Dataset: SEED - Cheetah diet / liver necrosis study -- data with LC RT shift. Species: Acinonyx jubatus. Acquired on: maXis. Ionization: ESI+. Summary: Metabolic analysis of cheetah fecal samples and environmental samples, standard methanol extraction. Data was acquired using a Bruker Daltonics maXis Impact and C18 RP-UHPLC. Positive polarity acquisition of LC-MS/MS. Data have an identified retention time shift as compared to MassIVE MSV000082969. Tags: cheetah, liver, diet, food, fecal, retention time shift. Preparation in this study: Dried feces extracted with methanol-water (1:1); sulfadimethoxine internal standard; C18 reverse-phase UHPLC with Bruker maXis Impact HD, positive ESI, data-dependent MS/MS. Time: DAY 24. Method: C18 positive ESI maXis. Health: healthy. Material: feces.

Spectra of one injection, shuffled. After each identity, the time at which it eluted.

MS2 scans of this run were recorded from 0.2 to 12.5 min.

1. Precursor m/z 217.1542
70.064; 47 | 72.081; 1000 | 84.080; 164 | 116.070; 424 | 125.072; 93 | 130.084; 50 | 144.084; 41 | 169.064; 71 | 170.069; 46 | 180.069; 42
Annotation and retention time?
Likely formula C10H20N2O3 ([M+H]+, ion C10H21N2O3+). Confidence 0.95. RT = 0.5 min.
Candidates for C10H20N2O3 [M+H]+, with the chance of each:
  0.16 Valylvaline, CC(C)C(N)C(=O)NC(C(=O)O)C(C)C
  0.84 something else

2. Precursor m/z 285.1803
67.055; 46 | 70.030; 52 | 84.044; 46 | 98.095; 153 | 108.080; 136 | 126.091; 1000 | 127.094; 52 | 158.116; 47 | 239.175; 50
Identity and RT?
Likely formula C14H24N2O4 ([M+H]+, ion C14H25N2O4+). Likely class: Carboxylic acids and derivatives. Confidence 0.81. RT = 3.5 min

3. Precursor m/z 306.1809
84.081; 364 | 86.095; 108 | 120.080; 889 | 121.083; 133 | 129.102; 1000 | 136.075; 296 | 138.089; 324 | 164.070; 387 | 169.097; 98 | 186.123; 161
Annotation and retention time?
Best ion formula, uncertain: C16H24N3O3+. This ion alone may not settle the call. Confidence 0.76. RT = 3.4 min

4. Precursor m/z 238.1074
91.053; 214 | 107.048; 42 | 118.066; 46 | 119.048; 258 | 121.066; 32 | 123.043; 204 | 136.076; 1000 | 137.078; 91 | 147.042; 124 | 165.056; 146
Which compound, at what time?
[M+H]+ of C12H15NO4; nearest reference CCC(=O)NC(Cc1ccc(O)cc1)C(=O)O, or a close isomer. RT = 2.5 min

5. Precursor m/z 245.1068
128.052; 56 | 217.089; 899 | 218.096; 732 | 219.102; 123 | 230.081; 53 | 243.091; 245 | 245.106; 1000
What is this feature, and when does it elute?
Likely formula C17H12N2 ([M+H]+, ion C17H13N2+). Confidence 0.99. RT = 4.1 min
